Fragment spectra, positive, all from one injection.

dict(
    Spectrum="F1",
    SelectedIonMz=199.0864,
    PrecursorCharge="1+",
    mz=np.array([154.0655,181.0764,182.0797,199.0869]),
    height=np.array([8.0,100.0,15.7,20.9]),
    annotation=["C11H8N+ (loss of CH3NO)","C12H9N2+ (loss of H2O)","","C12H11N2O+ (precursor)"]
)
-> Likely formula C12H10N2O ([M+H]+, ion C12H11N2O+). Confidence 1.00. tR 436 s.

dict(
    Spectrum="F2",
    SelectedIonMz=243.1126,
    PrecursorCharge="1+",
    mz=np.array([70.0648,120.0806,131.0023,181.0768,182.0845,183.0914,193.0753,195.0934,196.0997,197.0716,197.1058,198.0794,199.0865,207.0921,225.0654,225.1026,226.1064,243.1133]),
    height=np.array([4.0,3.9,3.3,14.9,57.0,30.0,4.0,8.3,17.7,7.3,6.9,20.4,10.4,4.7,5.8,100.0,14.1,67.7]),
    annotation=["","","","C12H9N2+ (loss of C2H6O2)","C12H10N2+•","C12H11N2+ (loss of C2H4O2)","","","C13H12N2+•","C12H9N2O+ (loss of C2H6O)","","","","","","C14H13N2O+ (loss of H2O)","","C14H15N2O2+ (precursor)"]
)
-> Level 3: related to the [M+H]+ ion of Velnacrine, Nc1c2c(nc3ccccc13)CCCC2O, with +CO (+27.9949 Da). Ion C14H15N2O2+, neutral C14H14N2O2. The link is tentative. tR 438 s.

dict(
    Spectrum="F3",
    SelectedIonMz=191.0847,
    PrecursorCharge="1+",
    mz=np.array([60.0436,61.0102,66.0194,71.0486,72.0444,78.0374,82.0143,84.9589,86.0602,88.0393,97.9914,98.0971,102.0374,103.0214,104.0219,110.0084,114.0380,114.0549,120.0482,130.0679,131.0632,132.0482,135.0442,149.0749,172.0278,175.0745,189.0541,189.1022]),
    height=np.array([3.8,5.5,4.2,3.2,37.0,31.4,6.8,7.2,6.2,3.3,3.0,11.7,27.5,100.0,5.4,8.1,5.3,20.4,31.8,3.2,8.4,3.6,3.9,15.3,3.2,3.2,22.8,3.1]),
    annotation=["","C2H5S+ (loss of C5H10N2O2)","","","C3H6NO+ (loss of C4H9NOS)","C2H8NS+ (loss of C5H7NO2)","","","C4H8NO+ (loss of C3H7NOS)","","","C6H12N+ (loss of CH3NO2S)","C4H8NS+ (loss of C3H7NO2)","C4H7OS+ (loss of C3H8N2O)","","","C5H8NS+ (loss of C2H7NO2)","C5H8NO2+ (loss of C2H7NS)","C4H10NOS+ (loss of C3H5NO)","","C5H11N2S+ (loss of C2H4O2)","","","C5H13N2OS+ (loss of C2H2O)","","","",""]
)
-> Likely formula C7H14N2O2S ([M+H]+, ion C7H15N2O2S+). Likely class: Carboxylic acids and derivatives. Confidence 0.98. tR 444 s.

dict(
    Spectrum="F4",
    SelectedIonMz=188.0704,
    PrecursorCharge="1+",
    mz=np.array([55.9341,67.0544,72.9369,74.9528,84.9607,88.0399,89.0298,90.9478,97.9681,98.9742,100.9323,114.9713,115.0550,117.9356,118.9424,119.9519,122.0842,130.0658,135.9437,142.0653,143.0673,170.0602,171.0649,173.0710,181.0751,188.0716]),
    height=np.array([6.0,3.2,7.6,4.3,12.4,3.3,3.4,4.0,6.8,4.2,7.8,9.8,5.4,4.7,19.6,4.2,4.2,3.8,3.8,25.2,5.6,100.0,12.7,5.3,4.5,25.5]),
    annotation=["","","","","","","","","","","","","C9H7+ (loss of C2H3NO2)","","","","","","","C10H8N+ (loss of CH2O2)","","C11H8NO+ (loss of H2O)","","","","C11H10NO2+ (precursor)"]
)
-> The ion is C11H10NO2+. Confidence 1.00. tR 456 s.

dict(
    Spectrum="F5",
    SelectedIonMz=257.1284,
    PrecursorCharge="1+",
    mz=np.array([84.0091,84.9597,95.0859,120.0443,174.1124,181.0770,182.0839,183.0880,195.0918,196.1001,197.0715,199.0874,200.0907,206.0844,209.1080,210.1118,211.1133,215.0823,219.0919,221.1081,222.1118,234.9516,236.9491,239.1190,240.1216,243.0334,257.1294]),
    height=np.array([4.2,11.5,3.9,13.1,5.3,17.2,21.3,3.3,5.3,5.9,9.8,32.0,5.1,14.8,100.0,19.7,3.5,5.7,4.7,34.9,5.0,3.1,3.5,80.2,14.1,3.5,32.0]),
    annotation=["C3H2NO2+ (loss of C12H15N)","","","C7H6NO+ (loss of C8H11NO)","","C12H9N2+ (loss of C3H8O2)","C12H10N2+•","","C13H11N2+ (loss of C2H6O2)","","C12H9N2O+ (loss of C3H8O)","C12H11N2O+ (loss of C3H6O)","","C14H10N2+•","C14H13N2+ (loss of CH4O2)","","","C12H11N2O2+ (loss of C3H6)","","C15H13N2+ (loss of 2 H2O)","","","","C15H15N2O+ (loss of H2O)","","","C15H17N2O2+ (precursor)"]
)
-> The ion is C15H17N2O2+. Confidence 1.00. tR 471 s.

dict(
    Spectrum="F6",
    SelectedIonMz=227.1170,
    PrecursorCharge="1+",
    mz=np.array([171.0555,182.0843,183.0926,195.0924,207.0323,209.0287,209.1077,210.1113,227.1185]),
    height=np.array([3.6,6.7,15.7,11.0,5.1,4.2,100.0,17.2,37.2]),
    annotation=["","","C12H11N2+ (loss of C2H4O)","C13H11N2+ (loss of CH4O)","","","C14H13N2+ (loss of H2O)","","C14H15N2O+ (precursor)"]
)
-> The ion is C14H15N2O+. Confidence 1.00. tR 478 s.

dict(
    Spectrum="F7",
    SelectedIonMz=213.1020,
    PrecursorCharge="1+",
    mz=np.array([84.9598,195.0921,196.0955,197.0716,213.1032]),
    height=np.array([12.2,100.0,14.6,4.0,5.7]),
    annotation=["","C13H11N2+ (loss of H2O)","","C12H9N2O+ (loss of CH4)","C13H13N2O+ (precursor)"]
)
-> Likely formula C13H12N2O ([M+H]+, ion C13H13N2O+). Confidence 0.95. tR 479 s.
Ranked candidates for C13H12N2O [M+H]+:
Cordysinin C, CC(O)c1nccc2c1[nH]c1ccccc12: 8%
2-(9H-beta-Carbolin-1-yl)ethanol, OCCc1nccc2c1[nH]c1ccccc12: 6%
1-(1H-perimidin-2-yl)ethanol, CC(O)C1=Nc2cccc3cccc(c23)N1: 4%
1-(9H-pyrido[3,4-b]indol-3-yl)ethanol, CC(O)c1cc2c(cn1)[nH]c1ccccc12: 3%
other: 79%

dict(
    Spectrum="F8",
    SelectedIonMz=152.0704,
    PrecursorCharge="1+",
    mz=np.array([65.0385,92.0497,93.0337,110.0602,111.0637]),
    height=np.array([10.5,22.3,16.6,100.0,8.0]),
    annotation=["","C6H6N+ (loss of C2H4O2)","C6H5O+ (loss of C2H5NO)","C6H8NO+ (loss of C2H2O)",""]
)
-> [M+H]+, C8H9NO2, CC(=O)Nc1ccc(O)cc1, Acetaminophen [level 2] The isomer 3-Acetamidophenol (CC(=O)Nc1cccc(O)c1) fits about as well. (Phenols). tR 487 s.

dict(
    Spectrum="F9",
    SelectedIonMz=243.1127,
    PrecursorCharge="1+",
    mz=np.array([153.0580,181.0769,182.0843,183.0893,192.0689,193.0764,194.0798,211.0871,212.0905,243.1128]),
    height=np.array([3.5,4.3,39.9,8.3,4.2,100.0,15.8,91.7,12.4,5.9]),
    annotation=["","C12H9N2+ (loss of C2H6O2)","C12H10N2+•","","","C13H9N2+ (loss of CH6O2)","","C13H11N2O+ (loss of CH4O)","","C14H15N2O2+ (precursor)"]
)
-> Likely formula C14H14N2O2 ([M+H]+, ion C14H15N2O2+). Likely class: Harmala alkaloids. Confidence 1.00. tR 502 s.
Ranked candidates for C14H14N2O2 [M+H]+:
2-methoxy-1-(9H-pyrido[3,4-b]indol-1-yl)ethanol, COCC(O)c1nccc2c1[nH]c1ccccc12: 11%
COC(CO)c1nccc2c1[nH]c1ccccc12 (in silico): 4%
other: 85%

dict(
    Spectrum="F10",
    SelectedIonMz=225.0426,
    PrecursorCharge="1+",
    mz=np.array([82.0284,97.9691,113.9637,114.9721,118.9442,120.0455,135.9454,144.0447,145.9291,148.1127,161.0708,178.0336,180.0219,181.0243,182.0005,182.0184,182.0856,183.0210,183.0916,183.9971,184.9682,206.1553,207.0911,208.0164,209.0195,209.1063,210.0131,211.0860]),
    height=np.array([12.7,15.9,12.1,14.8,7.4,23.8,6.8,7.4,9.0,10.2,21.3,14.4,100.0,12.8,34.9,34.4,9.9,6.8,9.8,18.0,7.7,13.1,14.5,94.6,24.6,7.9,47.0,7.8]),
    annotation=["C4H4NO+ (loss of C6H6ClNO)","","","","","C7H6NO+ (loss of C3H4ClNO)","","C9H6NO+ (loss of CH4ClNO)","","","C9H9N2O+ (loss of CHClO)","","C9H7ClNO+ (loss of CH3NO)","","C8H5ClNO2+ (loss of C2H5N)","","","","","","","","","C10H7ClNO2+ (loss of NH3)","","","",""]
)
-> The ion is C10H10ClN2O2+. Confidence 0.94. tR 505 s.

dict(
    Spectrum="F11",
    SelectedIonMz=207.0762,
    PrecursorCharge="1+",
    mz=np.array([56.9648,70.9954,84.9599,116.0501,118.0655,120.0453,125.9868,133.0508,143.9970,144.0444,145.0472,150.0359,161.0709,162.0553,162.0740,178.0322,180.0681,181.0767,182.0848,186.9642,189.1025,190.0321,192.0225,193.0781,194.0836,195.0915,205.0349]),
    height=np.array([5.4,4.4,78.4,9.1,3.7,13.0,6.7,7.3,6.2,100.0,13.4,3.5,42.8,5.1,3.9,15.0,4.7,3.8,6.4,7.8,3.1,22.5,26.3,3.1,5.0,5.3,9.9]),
    annotation=["","","","C8H6N+ (loss of C2H5NO3)","","C7H6NO+ (loss of C3H5NO2)","","","","C9H6NO+ (loss of CH5NO2)","","","C9H9N2O+ (loss of CH2O2)","C9H8NO2+ (loss of CH3NO)","","","","","","","","","","","","",""]
)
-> Likely formula C10H10N2O3 ([M+H]+, ion C10H11N2O3+). Confidence 0.91. tR 506 s.

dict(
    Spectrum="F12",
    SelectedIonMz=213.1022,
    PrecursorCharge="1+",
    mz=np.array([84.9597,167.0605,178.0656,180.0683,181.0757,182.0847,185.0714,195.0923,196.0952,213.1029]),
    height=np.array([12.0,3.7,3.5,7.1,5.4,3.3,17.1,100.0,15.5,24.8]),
    annotation=["","","","","C12H9N2+ (loss of CH4O)","","C11H9N2O+ (loss of C2H4)","C13H11N2+ (loss of H2O)","","C13H13N2O+ (precursor)"]
)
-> Likely formula C13H12N2O ([M+H]+, ion C13H13N2O+). Confidence 0.95. tR 515 s.
Ranked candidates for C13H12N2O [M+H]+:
Cordysinin C, CC(O)c1nccc2c1[nH]c1ccccc12: 7%
2-(9H-beta-Carbolin-1-yl)ethanol, OCCc1nccc2c1[nH]c1ccccc12: 6%
1-(1H-perimidin-2-yl)ethanol, CC(O)C1=Nc2cccc3cccc(c23)N1: 4%
1-(9H-pyrido[3,4-b]indol-3-yl)ethanol, CC(O)c1cc2c(cn1)[nH]c1ccccc12: 3%
other: 80%

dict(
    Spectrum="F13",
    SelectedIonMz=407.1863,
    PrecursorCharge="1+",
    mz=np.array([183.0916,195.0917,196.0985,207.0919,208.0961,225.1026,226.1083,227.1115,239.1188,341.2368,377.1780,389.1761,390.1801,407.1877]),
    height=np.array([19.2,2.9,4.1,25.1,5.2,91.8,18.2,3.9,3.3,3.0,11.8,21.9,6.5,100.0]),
    annotation=["C12H11N2+","","","C14H11N2+","","C14H13N2O+ (loss of C12H10N2)","","","","","C25H21N4+ (loss of CH2O)","C26H21N4+ (loss of H2O)","","C26H23N4O+ (precursor)"]
)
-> Likely formula C26H22N4O ([M+H]+, ion C26H23N4O+). Likely class: Harmala alkaloids. Confidence 0.93. tR 520 s.

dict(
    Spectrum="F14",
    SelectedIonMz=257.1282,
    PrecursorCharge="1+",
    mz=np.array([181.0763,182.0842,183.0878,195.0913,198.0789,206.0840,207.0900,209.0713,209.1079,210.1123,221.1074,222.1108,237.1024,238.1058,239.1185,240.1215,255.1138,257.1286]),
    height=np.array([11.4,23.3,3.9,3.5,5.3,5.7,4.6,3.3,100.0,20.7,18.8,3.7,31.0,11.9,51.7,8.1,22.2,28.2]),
    annotation=["C12H9N2+ (loss of C3H8O2)","C12H10N2+•","","","","","","","C14H13N2+ (loss of CH4O2)","","C15H13N2+ (loss of 2 H2O)","","","","C15H15N2O+ (loss of H2O)","","","C15H17N2O2+ (precursor)"]
)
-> The ion is C15H17N2O2+. Confidence 1.00. tR 521 s.

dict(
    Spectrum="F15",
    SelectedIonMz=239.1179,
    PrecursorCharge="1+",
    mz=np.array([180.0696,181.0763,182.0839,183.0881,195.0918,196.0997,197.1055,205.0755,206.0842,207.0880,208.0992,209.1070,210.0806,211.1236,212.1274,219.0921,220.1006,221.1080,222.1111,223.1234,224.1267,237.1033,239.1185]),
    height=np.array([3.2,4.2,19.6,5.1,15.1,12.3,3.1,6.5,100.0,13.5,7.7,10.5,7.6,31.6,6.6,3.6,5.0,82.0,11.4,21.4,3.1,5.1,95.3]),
    annotation=["","C12H9N2+ (loss of C3H6O)","C12H10N2+•","","C13H11N2+ (loss of C2H4O)","C13H12N2+•","","C14H9N2+ (loss of CH6O)","C14H10N2+•","","","C14H13N2+ (loss of CH2O)","","C14H15N2+ (loss of CO)","","","","C15H13N2+ (loss of H2O)","","","","","C15H15N2O+ (precursor)"]
)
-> The ion is C15H15N2O+. Confidence 0.98. Possibly an in-source product of F14. tR 522 s.

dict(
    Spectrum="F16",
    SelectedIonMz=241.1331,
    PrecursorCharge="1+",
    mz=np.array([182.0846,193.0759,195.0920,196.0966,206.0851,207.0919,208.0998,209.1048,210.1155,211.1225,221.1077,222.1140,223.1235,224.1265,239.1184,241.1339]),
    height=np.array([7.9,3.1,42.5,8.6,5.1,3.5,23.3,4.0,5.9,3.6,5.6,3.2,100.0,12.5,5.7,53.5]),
    annotation=["","","C13H11N2+ (loss of C2H6O)","","","C14H11N2+ (loss of CH6O)","C14H12N2+•","","","","","","C15H15N2+ (loss of H2O)","","","C15H17N2O+ (precursor)"]
)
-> Level 3: related to the [M+H]+ ion of Velnacrine, Nc1c2c(nc3ccccc13)CCCC2O, with +C2H2 (+26.0157 Da). Likely C15H16N2O, observed as [M+H]+. The scaffold is a hypothesis. tR 530 s.

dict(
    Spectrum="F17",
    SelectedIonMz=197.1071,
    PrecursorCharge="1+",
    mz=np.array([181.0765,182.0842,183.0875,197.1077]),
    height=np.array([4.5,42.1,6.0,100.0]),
    annotation=["C12H9N2+ (loss of CH4)","C12H10N2+•","","C13H13N2+ (precursor)"]
)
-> Likely formula C13H12N2 ([M+H]+, ion C13H13N2+). Confidence 0.99. tR 533 s.
Ranked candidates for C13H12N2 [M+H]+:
Ethylbeta-carboline, CCc1nccc2c1[nH]c1ccccc12: 13%
other: 87%

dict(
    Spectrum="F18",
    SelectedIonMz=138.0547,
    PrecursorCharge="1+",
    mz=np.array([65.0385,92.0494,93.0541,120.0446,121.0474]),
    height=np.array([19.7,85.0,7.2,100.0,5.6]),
    annotation=["C5H5+ (loss of C2H3NO2)","C6H6N+ (loss of CH2O2)","","C7H6NO+ (loss of H2O)",""]
)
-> The ion is C7H8NO2+. Likely class: Benzene and substituted derivatives. Confidence 1.00. tR 537 s.

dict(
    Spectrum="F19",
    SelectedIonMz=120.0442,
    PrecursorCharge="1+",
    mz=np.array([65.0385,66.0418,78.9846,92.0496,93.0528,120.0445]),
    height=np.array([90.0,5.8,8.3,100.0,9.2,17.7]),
    annotation=["C5H5+ (loss of C2HNO)","","","C6H6N+ (loss of CO)","","C7H6NO+ (precursor)"]
)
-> The ion is C7H6NO+. Confidence 1.00. May be an in-source fragment of F18. tR 540 s.

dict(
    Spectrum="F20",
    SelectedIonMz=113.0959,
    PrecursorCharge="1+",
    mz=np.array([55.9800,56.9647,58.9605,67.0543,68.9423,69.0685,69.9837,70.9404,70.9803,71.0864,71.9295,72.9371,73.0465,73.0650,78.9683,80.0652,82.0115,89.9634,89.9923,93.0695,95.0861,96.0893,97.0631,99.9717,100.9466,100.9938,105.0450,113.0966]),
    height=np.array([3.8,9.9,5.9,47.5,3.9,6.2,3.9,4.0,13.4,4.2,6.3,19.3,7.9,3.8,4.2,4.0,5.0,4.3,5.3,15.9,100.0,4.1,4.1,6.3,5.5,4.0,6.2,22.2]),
    annotation=["","","","C5H7+ (loss of C2H6O)","","","","","","C5H11+ (loss of C2H2O)","","","","","","","","","","","C7H11+ (loss of H2O)","","","","","","","C7H13O+ (precursor)"]
)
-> Likely formula C7H12O ([M+H]+, ion C7H13O+). Confidence 0.93. tR 542 s.

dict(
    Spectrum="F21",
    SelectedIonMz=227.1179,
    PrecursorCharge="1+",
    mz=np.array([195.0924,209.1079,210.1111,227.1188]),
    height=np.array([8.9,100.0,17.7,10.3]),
    annotation=["C13H11N2+ (loss of CH4O)","C14H13N2+ (loss of H2O)","","C14H15N2O+ (precursor)"]
)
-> The ion is C14H15N2O+. Confidence 1.00. tR 546 s.

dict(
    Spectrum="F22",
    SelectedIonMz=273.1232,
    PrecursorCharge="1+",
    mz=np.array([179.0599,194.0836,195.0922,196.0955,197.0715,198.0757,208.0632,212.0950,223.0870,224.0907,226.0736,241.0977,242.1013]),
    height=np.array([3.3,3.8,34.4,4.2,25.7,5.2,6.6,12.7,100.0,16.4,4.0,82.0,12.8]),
    annotation=["","","C13H11N2+ (loss of C2H6O3)","","C12H9N2O+ (loss of C3H8O2)","","","C13H12N2O+•","C14H11N2O+ (loss of CH6O2)","","","C14H13N2O2+ (loss of CH4O)",""]
)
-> Likely formula C15H16N2O3 ([M+H]+, ion C15H17N2O3+). Confidence 0.98. tR 557 s.

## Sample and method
Organism: Pseudomonas protegens
Mass spectrometer: maXis
Study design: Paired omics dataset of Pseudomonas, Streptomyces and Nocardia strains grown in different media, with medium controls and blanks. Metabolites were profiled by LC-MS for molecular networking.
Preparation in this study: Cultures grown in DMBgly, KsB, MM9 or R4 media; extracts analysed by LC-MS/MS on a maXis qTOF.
Medium: DMBgly
Strain: Pf5
Data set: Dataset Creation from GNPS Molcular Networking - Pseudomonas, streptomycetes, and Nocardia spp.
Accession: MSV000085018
